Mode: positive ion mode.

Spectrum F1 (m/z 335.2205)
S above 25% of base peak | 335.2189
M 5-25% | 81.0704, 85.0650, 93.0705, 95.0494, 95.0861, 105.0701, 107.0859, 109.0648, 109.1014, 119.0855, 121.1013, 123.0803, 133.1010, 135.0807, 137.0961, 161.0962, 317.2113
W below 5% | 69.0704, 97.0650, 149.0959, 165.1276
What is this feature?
Not annotated. It comes off at 437 s.

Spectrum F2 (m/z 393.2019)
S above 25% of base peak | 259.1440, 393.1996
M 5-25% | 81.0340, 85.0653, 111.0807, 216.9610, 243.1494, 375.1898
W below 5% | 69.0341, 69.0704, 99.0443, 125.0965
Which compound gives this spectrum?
Likely formula C20H28N2O6 ([M+H]+, ion C20H29N2O6+). Likely class: Diazanaphthalenes. Confidence 0.95. It comes off at 414 s.
Candidates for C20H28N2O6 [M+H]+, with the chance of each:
- 0.49 Hunanamycin A, Cc1cc2c3c(c1C)C(C)(C)CCn3c(=O)c(=O)n2CC(O)C(O)C(O)CO
- 0.17 Cc1cc2nc(OCC(O)C(O)C(O)CO)c(=O)n3c2c(c1C)C(C)(C)CC3
- 0.34 something else
Peak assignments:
- 393.1996: C20H29N2O6+ (precursor)
- 259.1440: C15H19N2O2+
- 243.1494: C15H19N2O+
- 125.0965: C8H13O+
- 111.0807: C7H11O+
- 99.0443: C5H7O2+
- 85.0653: C5H9O+
- 81.0340: C5H5O+
- 69.0704: C5H9+
- 69.0341: C4H5O+

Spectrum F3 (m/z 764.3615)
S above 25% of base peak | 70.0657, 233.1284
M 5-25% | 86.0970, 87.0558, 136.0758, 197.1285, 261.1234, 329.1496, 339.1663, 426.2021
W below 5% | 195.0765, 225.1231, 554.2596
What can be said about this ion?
Likely formula C38H49N7O10 ([M+H]+, ion C38H50N7O10+). Confidence 0.95. It comes off at 425 s.
Peak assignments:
- 329.1496: C18H21N2O4+
- 261.1234: C14H17N2O3+
- 233.1284: C13H17N2O2+
- 225.1231: C11H17N2O3+
- 197.1285: C10H17N2O2+
- 195.0765: C9H11N2O3+
- 136.0758: C8H10NO+
- 87.0558: C3H7N2O+
- 86.0970: C5H12N+
- 70.0657: C4H8N+

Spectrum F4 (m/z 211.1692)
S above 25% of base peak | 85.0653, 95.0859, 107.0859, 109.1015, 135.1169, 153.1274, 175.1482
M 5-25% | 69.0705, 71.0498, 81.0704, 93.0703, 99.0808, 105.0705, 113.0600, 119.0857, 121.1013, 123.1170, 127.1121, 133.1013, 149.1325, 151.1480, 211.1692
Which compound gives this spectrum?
Likely formula C13H22O2 ([M+H]+, ion C13H23O2+). Confidence 0.81. It comes off at 418 s.
Peak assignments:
- 211.1692: C13H23O2+ (precursor)
- 175.1482: C13H19+
- 153.1274: C10H17O+
- 151.1480: C11H19+
- 149.1325: C11H17+
- 135.1169: C10H15+
- 133.1013: C10H13+
- 127.1121: C8H15O+
- 123.1170: C9H15+
- 121.1013: C9H13+
- 113.0600: C6H9O2+
- 109.1015: C8H13+
- 107.0859: C8H11+
- 105.0705: C8H9+
- 99.0808: C6H11O+
- 95.0859: C7H11+
- 93.0703: C7H9+
- 85.0653: C5H9O+
- 81.0704: C6H9+
- 71.0498: C4H7O+
- 69.0705: C5H9+

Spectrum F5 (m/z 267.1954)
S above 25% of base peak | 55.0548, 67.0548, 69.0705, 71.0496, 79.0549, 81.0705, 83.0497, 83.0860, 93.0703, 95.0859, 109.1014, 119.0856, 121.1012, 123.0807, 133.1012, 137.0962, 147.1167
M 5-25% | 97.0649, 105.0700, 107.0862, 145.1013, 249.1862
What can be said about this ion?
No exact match. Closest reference: FA 18:2;O3 ([M+H-2H2O]+ 293.2111), shifted by -26.0157 (-C2H2). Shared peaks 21, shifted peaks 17. Ion formula C16H27O3+. The link is tentative. It comes off at 418 s.
Peak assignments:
- 249.1862: C16H25O2+
- 147.1167: C11H15+
- 145.1013: C11H13+
- 137.0962: C9H13O+
- 133.1012: C10H13+
- 123.0807: C8H11O+
- 121.1012: C9H13+
- 119.0856: C9H11+
- 109.1014: C8H13+
- 107.0862: C8H11+
- 105.0700: C8H9+
- 97.0649: C6H9O+
- 95.0859: C7H11+
- 93.0703: C7H9+
- 83.0860: C6H11+
- 83.0497: C5H7O+
- 81.0705: C6H9+
- 79.0549: C6H7+
- 71.0496: C4H7O+
- 69.0705: C5H9+
- 67.0548: C5H7+
- 55.0548: C4H7+

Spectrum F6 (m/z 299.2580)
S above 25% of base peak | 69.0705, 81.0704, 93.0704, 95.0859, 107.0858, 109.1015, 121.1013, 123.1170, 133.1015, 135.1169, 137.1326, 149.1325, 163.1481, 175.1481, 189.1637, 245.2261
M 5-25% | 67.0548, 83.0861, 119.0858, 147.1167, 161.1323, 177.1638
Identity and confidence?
The ion is C18H35O3+. Confidence 1.00. It comes off at 408 s.
Peak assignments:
- 245.2261: C18H29+
- 163.1481: C12H19+
- 161.1323: C12H17+
- 149.1325: C11H17+
- 147.1167: C11H15+
- 137.1326: C10H17+
- 135.1169: C10H15+
- 133.1015: C10H13+
- 123.1170: C9H15+
- 121.1013: C9H13+
- 119.0858: C9H11+
- 109.1015: C8H13+
- 107.0858: C8H11+
- 95.0859: C7H11+
- 93.0704: C7H9+
- 83.0861: C6H11+
- 81.0704: C6H9+
- 69.0705: C5H9+
- 67.0548: C5H7+

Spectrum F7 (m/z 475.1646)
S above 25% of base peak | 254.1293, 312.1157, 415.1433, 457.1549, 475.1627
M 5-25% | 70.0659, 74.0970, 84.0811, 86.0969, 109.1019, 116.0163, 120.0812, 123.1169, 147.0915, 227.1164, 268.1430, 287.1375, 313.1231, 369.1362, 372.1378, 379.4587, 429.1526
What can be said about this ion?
The ion is best explained as C23H20FN8O3+. It comes off at 410 s.
Peak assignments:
- 475.1627: C23H20FN8O3+ (precursor)
- 457.1549: C23H18FN8O2+
- 415.1433: C21H16FN8O+
- 372.1378: C20H15FN7+
- 312.1157: C17H15FN3O2+
- 254.1293: C15H16N3O+
- 147.0915: C9H11N2+
- 120.0812: C8H10N+
- 109.1019: C8H13+
- 86.0969: C5H12N+
- 84.0811: C5H10N+
- 70.0659: C4H8N+

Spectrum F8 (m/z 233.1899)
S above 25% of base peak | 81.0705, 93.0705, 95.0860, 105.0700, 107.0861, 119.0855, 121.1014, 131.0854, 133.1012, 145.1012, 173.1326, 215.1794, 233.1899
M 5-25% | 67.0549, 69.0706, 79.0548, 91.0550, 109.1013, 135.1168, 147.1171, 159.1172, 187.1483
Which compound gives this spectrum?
The ion is C16H25O+. Confidence 1.00. It comes off at 433 s.
Peak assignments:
- 233.1899: C16H25O+ (precursor)
- 215.1794: C16H23+
- 187.1483: C14H19+
- 173.1326: C13H17+
- 159.1172: C12H15+
- 147.1171: C11H15+
- 145.1012: C11H13+
- 135.1168: C10H15+
- 133.1012: C10H13+
- 131.0854: C10H11+
- 121.1014: C9H13+
- 119.0855: C9H11+
- 109.1013: C8H13+
- 107.0861: C8H11+
- 105.0700: C8H9+
- 95.0860: C7H11+
- 93.0705: C7H9+
- 91.0550: C7H7+
- 81.0705: C6H9+
- 79.0548: C6H7+
- 69.0706: C5H9+
- 67.0549: C5H7+

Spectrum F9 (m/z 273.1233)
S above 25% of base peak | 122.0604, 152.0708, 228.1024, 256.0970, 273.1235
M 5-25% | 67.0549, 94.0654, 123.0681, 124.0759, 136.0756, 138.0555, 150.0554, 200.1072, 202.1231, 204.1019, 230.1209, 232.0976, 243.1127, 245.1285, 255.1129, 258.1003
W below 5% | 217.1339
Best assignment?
Likely formula C15H16N2O3 ([M+H]+, ion C15H17N2O3+). Confidence 0.82. It comes off at 419 s.
Peak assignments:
- 273.1235: C15H17N2O3+ (precursor)
- 256.0970: C15H14NO3+
- 255.1129: C15H15N2O2+
- 245.1285: C14H17N2O2+
- 243.1127: C14H15N2O2+
- 232.0976: C13H14NO3+
- 228.1024: C14H14NO2+
- 217.1339: C13H17N2O+
- 204.1019: C12H14NO2+
- 202.1231: C13H16NO+
- 200.1072: C13H14NO+
- 152.0708: C8H10NO2+
- 150.0554: C8H8NO2+
- 138.0555: C7H8NO2+
- 136.0756: C8H10NO+
- 124.0759: C7H10NO+
- 123.0681: C7H9NO+•
- 122.0604: C7H8NO+
- 94.0654: C6H8N+
- 67.0549: C5H7+

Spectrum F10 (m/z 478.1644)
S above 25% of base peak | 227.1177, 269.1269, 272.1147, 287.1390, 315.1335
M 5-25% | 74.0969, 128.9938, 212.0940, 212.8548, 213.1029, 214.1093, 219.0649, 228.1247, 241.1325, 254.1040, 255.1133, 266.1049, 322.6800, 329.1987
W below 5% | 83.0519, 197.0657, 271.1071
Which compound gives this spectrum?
Not annotated. It comes off at 417 s.

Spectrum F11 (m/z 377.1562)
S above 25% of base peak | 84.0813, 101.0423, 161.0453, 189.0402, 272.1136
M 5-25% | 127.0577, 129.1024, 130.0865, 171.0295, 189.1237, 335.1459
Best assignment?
Likely formula C16H28N2O4S2 ([M+H]+, ion C16H29N2O4S2+). Confidence 0.98. It comes off at 433 s.
Candidates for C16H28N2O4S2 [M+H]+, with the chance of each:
- 0.22 CC(=O)NC(CCCCNC(=O)CCCCC1CCSS1)C(=O)O (in silico)
- 0.78 something else
Peak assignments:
- 335.1459: C14H27N2O3S2+
- 272.1136: C13H22NOS2+
- 189.1237: C8H17N2O3+
- 189.0402: C8H13OS2+
- 171.0295: C8H11S2+
- 161.0453: C7H13S2+
- 130.0865: C6H12NO2+
- 129.1024: C6H13N2O+
- 127.0577: C7H11S+
- 101.0423: C5H9S+
- 84.0813: C5H10N+

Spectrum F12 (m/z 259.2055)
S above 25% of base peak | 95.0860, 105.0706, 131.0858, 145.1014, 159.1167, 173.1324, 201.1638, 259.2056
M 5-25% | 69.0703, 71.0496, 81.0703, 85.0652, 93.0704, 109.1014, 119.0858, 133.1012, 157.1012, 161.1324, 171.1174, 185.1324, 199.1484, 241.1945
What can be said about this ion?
The ion is C18H27O+. Confidence 1.00. It comes off at 432 s.
Peak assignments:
- 259.2056: C18H27O+ (precursor)
- 201.1638: C15H21+
- 199.1484: C15H19+
- 185.1324: C14H17+
- 173.1324: C13H17+
- 171.1174: C13H15+
- 161.1324: C12H17+
- 159.1167: C12H15+
- 157.1012: C12H13+
- 145.1014: C11H13+
- 133.1012: C10H13+
- 131.0858: C10H11+
- 119.0858: C9H11+
- 109.1014: C8H13+
- 105.0706: C8H9+
- 95.0860: C7H11+
- 93.0704: C7H9+
- 85.0652: C5H9O+
- 81.0703: C6H9+
- 71.0496: C4H7O+
- 69.0703: C5H9+

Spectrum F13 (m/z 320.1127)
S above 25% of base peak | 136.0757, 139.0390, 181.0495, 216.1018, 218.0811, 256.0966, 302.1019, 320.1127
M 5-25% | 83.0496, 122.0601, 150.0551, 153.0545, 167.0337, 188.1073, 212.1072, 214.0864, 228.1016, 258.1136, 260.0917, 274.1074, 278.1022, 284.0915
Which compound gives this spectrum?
Likely formula C16H17NO6 ([M+H]+, ion C16H18NO6+). Confidence 0.83. It comes off at 426 s.
Peak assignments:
- 320.1127: C16H18NO6+ (precursor)
- 284.0915: C16H14NO4+
- 278.1022: C14H16NO5+
- 274.1074: C15H16NO4+
- 260.0917: C14H14NO4+
- 258.1136: C15H16NO3+
- 256.0966: C15H14NO3+
- 228.1016: C14H14NO2+
- 218.0811: C12H12NO3+
- 216.1018: C13H14NO2+
- 214.0864: C13H12NO2+
- 212.1072: C14H14NO+
- 188.1073: C12H14NO+
- 181.0495: C9H9O4+
- 167.0337: C8H7O4+
- 153.0545: C8H9O3+
- 150.0551: C8H8NO2+
- 139.0390: C7H7O3+
- 136.0757: C8H10NO+
- 122.0601: C7H8NO+
- 83.0496: C5H7O+

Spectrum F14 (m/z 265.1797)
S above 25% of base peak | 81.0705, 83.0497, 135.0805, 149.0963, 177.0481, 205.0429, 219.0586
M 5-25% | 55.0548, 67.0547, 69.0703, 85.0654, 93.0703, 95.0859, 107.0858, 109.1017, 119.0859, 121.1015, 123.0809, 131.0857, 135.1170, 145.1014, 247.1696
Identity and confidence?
The ion is C16H25O3+. Confidence 0.99. It comes off at 427 s.
Peak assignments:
- 247.1696: C16H23O2+
- 149.0963: C10H13O+
- 145.1014: C11H13+
- 135.1170: C10H15+
- 135.0805: C9H11O+
- 131.0857: C10H11+
- 123.0809: C8H11O+
- 121.1015: C9H13+
- 119.0859: C9H11+
- 109.1017: C8H13+
- 107.0858: C8H11+
- 95.0859: C7H11+
- 93.0703: C7H9+
- 85.0654: C5H9O+
- 83.0497: C5H7O+
- 81.0705: C6H9+
- 69.0703: C5H9+
- 67.0547: C5H7+
- 55.0548: C4H7+

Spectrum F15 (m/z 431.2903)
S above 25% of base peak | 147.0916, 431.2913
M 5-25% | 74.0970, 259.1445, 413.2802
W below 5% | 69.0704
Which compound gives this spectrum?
Best ion formula, uncertain: C25H39N2O4+. Confidence 0.79. It comes off at 434 s.
Peak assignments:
- 431.2913: C25H39N2O4+ (precursor)
- 413.2802: C25H37N2O3+
- 259.1445: C15H19N2O2+
- 147.0916: C9H11N2+
- 74.0970: C4H12N+
- 69.0704: C5H9+

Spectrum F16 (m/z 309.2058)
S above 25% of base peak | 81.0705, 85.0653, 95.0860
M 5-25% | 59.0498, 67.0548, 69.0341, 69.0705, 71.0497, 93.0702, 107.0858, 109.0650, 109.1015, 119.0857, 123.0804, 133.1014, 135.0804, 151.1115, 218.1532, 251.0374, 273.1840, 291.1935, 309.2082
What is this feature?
The ion is C18H29O4+. Confidence 1.00. It comes off at 438 s.
Peak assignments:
- 309.2082: C18H29O4+ (precursor)
- 151.1115: C10H15O+
- 135.0804: C9H11O+
- 133.1014: C10H13+
- 123.0804: C8H11O+
- 119.0857: C9H11+
- 109.1015: C8H13+
- 109.0650: C7H9O+
- 107.0858: C8H11+
- 95.0860: C7H11+
- 93.0702: C7H9+
- 85.0653: C5H9O+
- 81.0705: C6H9+
- 71.0497: C4H7O+
- 69.0705: C5H9+
- 69.0341: C4H5O+
- 67.0548: C5H7+
- 59.0498: C3H7O+

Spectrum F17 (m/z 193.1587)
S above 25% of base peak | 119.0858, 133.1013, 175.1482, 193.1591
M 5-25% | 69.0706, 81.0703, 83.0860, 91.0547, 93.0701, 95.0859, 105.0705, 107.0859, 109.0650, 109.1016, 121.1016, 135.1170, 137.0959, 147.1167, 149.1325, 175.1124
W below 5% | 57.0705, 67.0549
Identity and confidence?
The ion is C13H21O+. Confidence 1.00. It comes off at 433 s.
Peak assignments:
- 193.1591: C13H21O+ (precursor)
- 175.1482: C13H19+
- 149.1325: C11H17+
- 147.1167: C11H15+
- 137.0959: C9H13O+
- 135.1170: C10H15+
- 133.1013: C10H13+
- 121.1016: C9H13+
- 119.0858: C9H11+
- 109.1016: C8H13+
- 109.0650: C7H9O+
- 107.0859: C8H11+
- 105.0705: C8H9+
- 95.0859: C7H11+
- 93.0701: C7H9+
- 91.0547: C7H7+
- 83.0860: C6H11+
- 81.0703: C6H9+
- 69.0706: C5H9+
- 67.0549: C5H7+
- 57.0705: C4H9+

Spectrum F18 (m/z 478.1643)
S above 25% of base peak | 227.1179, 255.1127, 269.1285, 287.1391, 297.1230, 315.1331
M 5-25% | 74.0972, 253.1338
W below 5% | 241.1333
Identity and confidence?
No confident match or formula. It comes off at 428 s.

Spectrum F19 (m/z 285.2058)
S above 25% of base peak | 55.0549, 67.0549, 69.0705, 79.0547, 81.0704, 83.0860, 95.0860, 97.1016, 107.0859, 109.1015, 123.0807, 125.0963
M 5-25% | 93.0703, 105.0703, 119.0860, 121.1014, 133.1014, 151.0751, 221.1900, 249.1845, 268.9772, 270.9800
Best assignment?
The ion is C16H29O4+. Confidence 0.99. It comes off at 435 s.
Peak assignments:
- 221.1900: C15H25O+
- 151.0751: C9H11O2+
- 133.1014: C10H13+
- 125.0963: C8H13O+
- 123.0807: C8H11O+
- 121.1014: C9H13+
- 119.0860: C9H11+
- 109.1015: C8H13+
- 107.0859: C8H11+
- 105.0703: C8H9+
- 97.1016: C7H13+
- 95.0860: C7H11+
- 93.0703: C7H9+
- 83.0860: C6H11+
- 81.0704: C6H9+
- 79.0547: C6H7+
- 69.0705: C5H9+
- 67.0549: C5H7+
- 55.0549: C4H7+

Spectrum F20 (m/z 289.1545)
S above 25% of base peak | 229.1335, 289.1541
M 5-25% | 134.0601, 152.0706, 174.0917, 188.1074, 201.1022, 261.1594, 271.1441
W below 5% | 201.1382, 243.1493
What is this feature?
The ion is C16H21N2O3+. Confidence 1.00. It comes off at 431 s.
Peak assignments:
- 289.1541: C16H21N2O3+ (precursor)
- 271.1441: C16H19N2O2+
- 243.1493: C15H19N2O+
- 229.1335: C14H17N2O+
- 201.1382: C13H17N2+
- 201.1022: C12H13N2O+
- 188.1074: C12H14NO+
- 174.0917: C11H12NO+
- 152.0706: C8H10NO2+
- 134.0601: C8H8NO+

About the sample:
Species: Mastigocladus laminosus SAG 4.840
MS platform: Q Exactive HF
Run details: extract: solid phase extraction; setting: shaking flask culture; material: culture supernatant
Project: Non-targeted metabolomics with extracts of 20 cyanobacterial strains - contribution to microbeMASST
